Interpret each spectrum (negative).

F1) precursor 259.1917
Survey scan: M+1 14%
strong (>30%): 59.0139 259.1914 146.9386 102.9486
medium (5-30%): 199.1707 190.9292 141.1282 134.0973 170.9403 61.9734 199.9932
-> The ion is C14H27O4-. (p = 1.00). RT 731 s. CE 30.
Fragment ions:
  59.0139: C2H3O2-
  141.1282: C9H17O-
  199.1707: C12H23O2-
  259.1914: precursor

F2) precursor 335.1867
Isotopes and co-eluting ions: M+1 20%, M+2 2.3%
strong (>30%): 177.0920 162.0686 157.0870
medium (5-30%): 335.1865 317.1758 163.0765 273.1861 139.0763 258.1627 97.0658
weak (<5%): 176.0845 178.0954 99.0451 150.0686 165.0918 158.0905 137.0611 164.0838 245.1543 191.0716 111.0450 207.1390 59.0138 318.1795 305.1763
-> The ion is C19H27O5-. (p = 1.00). RT 732 s. CE 30.
Fragment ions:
  97.0658: C6H9O-
  139.0763: C8H11O2-
  157.0870: C8H13O3-
  162.0686: C10H10O2-•
  163.0765: C10H11O2-
  177.0920: C11H13O2-
  273.1861: C18H25O2-
  317.1758: C19H25O4-
  335.1865: precursor

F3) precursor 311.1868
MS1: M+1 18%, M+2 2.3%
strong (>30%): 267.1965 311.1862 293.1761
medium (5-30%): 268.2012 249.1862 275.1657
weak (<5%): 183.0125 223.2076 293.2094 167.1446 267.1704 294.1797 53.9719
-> Likely formula C17H28O5 ([M-H]-, ion C17H27O5-). (p = 0.98). RT 733 s. CE 30.
Structure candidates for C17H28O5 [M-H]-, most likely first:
  11-(2-hydroxy-3,4-dimethyl-5-oxofuran-2-yl)undecanoic acid, CC1=C(C)C(O)(CCCCCCCCCCC(=O)O)OC1=O (0.35)
  something else (0.65)
Fragment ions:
  249.1862: C16H25O2-
  267.1965: C16H27O3-
  275.1657: C17H23O3-
  293.1761: C17H25O4-
  311.1862: precursor

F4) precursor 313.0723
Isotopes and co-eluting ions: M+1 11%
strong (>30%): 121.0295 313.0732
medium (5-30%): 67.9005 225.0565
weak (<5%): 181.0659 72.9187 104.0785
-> Likely formula C17H14O6 ([M-H]-, ion C17H13O6-). (p = 0.96). RT 735 s. CE 30.
Fragment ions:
  121.0295: C7H5O2-
  181.0659: C13H9O-
  313.0732: precursor

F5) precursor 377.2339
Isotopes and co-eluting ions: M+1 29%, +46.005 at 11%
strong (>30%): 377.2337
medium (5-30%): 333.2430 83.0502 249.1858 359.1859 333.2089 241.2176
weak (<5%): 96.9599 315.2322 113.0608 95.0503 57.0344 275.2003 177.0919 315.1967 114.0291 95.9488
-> Likely formula C22H34O5 ([M-H]-, ion C22H33O5-). (p = 0.91). RT 736 s. CE 30.
Fragment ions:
  57.0344: C3H5O-
  83.0502: C5H7O-
  95.0503: C6H7O-
  113.0608: C6H9O2-
  177.0919: C11H13O2-
  241.2176: C15H29O2-
  249.1858: C16H25O2-
  315.1967: C20H27O3-
  315.2322: C21H31O2-
  333.2430: C21H33O3-
  377.2337: precursor

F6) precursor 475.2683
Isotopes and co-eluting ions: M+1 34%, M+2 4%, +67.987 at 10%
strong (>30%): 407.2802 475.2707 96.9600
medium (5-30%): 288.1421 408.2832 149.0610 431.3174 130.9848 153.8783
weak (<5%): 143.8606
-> The ion is C25H40NaO7-. Another ion of the same compound would help confirm this. (p = 0.97). RT 737 s. CE 30.
Fragment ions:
  149.0610: C9H9O2-
  407.2802: C24H39O5-
  475.2707: precursor

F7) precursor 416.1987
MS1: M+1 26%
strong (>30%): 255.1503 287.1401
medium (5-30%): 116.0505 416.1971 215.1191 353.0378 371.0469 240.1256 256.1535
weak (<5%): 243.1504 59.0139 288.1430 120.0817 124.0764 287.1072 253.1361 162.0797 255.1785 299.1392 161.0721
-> Likely formula C25H27N3O3 ([M-H]-, ion C25H26N3O3-). (p = 0.94). RT 737 s. CE 30.
Fragment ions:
  116.0505: C8H6N-
  215.1191: C13H15N2O-
  243.1504: C15H19N2O-
  255.1503: C16H19N2O-
  287.1401: C16H19N2O3-
  416.1971: precursor

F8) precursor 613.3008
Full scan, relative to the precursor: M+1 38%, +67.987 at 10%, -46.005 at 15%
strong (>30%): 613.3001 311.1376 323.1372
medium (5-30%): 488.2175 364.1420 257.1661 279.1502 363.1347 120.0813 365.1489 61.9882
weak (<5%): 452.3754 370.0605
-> The ion is C33H42N4NaO6-. Likely class: Tetrapyrroles and derivatives. Another ion of the same compound would help confirm this. (p = 0.98). RT 740 s. CE 30.
Fragment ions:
  120.0813: C8H10N-
  257.1661: C16H21N2O-
  279.1502: C18H19N2O-
  311.1376: C16H20N2NaO3-
  323.1372: C17H20N2NaO3-
  363.1347: C21H19N2O4-
  364.1420: C22H19N3NaO-
  613.3001: precursor

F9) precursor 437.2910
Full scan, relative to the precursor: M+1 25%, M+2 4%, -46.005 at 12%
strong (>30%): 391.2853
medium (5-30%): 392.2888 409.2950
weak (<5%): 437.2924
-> The ion is C25H41O6-. Likely class: Steroids and steroid derivatives. (p = 1.00). RT 742 s. CE 30.
Fragment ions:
  391.2853: C24H39O4-
  409.2950: C24H41O5-
  437.2924: precursor

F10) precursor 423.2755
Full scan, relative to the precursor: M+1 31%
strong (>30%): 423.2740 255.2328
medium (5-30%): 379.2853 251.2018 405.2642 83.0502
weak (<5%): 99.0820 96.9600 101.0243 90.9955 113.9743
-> The ion is C24H39O6-. (p = 1.00). RT 744 s. CE 30.
Fragment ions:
  83.0502: C5H7O-
  99.0820: C6H11O-
  101.0243: C4H5O3-
  251.2018: C16H27O2-
  255.2328: C16H31O2-
  379.2853: C23H39O4-
  405.2642: C24H37O5-
  423.2740: precursor

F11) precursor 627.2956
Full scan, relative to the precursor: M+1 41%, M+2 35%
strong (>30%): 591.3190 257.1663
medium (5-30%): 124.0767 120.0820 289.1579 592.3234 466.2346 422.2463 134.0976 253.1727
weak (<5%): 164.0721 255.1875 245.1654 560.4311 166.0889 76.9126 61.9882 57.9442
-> Likely formula C33H44N4O6 ([M+Cl]-, ion C33H44ClN4O6-). Likely class: Tetrapyrroles and derivatives. (p = 0.94). RT 745 s. CE 30.
Structure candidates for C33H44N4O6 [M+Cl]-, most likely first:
  CCC1=C(C)C(Cc2[nH]c(Cc3[nH]c(C=C4NC(=O)C(C)C4CC)c(C)c3CCC(=O)O)c(CCC(=O)O)c2C)NC1=O (0.24)
  CCC1=C(C)C(Cc2[nH]c(Cc3[nH]c(CC4NC(=O)C(CC)=C4C)c(C)c3CCC(=O)O)c(CCC(=O)O)c2C)NC1=O (0.04)
  something else (0.72)
Fragment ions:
  120.0820: C8H10N-
  124.0767: C7H10NO-
  134.0976: C9H12N-
  164.0721: C9H10NO2-
  253.1727: C16H26Cl-
  257.1663: C16H21N2O-
  289.1579: C15H26ClO3-
  422.2463: C24H37ClNO3-
  591.3190: C33H43N4O6-

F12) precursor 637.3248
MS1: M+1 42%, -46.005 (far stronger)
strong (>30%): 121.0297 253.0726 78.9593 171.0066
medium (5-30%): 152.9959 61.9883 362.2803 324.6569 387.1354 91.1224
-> The ion is C34H45N4O8-. Likely class: Tetrapyrroles and derivatives. Another ion of the same compound would help confirm this. (p = 0.96). RT 747 s. CE 30.
Fragment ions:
  121.0297: C7H5O2-
  253.0726: C13H9N4O2-
  362.2803: C21H36N3O2-
  387.1354: C23H19N2O4-

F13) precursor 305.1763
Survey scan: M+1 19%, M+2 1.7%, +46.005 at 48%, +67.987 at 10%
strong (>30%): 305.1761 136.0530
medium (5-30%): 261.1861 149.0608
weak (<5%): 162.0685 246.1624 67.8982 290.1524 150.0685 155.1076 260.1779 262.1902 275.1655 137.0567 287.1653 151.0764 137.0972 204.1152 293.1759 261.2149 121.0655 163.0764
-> The ion is C18H25O4-. (p = 1.00). RT 747 s. CE 30.
Fragment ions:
  136.0530: C8H8O2-•
  149.0608: C9H9O2-
  261.1861: C17H25O2-
  305.1761: precursor

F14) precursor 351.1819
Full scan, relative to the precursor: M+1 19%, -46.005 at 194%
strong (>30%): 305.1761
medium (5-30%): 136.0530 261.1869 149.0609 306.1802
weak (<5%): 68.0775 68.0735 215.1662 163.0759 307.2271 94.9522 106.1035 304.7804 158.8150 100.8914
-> The ion is C19H27O6-. (p = 0.99). RT 748 s. CE 30.
Fragment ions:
  136.0530: C8H8O2-•
  149.0609: C9H9O2-
  305.1761: C18H25O4-

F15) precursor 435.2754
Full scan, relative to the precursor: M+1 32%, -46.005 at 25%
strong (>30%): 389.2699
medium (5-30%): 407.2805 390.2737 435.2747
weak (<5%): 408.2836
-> The ion is C25H39O6-. Likely class: Steroids and steroid derivatives. (p = 1.00). RT 748 s. CE 30.
Fragment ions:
  389.2699: C24H37O4-
  407.2805: C24H39O5-
  435.2747: precursor

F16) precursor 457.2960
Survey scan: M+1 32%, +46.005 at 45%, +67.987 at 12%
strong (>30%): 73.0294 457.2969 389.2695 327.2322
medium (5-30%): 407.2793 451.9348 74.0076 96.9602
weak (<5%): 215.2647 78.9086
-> Tentative composition C28H41O5-. (p = 0.85). RT 748 s. CE 30.
Fragment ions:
  73.0294: C3H5O2-
  327.2322: C22H31O2-
  389.2695: C24H37O4-
  407.2793: C24H39O5-
  457.2969: precursor

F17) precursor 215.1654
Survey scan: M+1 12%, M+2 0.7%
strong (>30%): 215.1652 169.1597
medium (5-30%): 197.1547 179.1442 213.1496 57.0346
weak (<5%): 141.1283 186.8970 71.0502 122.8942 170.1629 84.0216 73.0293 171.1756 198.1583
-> The ion is C12H23O3-. (p = 1.00). RT 749 s. CE 30.
Fragment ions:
  57.0346: C3H5O-
  71.0502: C4H7O-
  141.1283: C9H17O-
  169.1597: C11H21O-
  179.1442: C12H19O-
  197.1547: C12H21O2-
  215.1652: precursor

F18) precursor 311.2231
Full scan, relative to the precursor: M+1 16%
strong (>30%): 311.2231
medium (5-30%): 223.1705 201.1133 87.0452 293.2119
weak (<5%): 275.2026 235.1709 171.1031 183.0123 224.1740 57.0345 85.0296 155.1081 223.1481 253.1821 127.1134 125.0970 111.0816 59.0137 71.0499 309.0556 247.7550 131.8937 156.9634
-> The ion is C18H31O4-. Likely class: Fatty Acyls. (p = 1.00). RT 749 s. CE 30.
Fragment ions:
  57.0345: C3H5O-
  87.0452: C4H7O2-
  171.1031: C9H15O3-
  201.1133: C10H17O4-
  223.1705: C14H23O2-
  235.1709: C15H23O2-
  293.2119: C18H29O3-
  311.2231: precursor

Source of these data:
Mass spectrometer: Thermo Scientific Q Exactive Plus
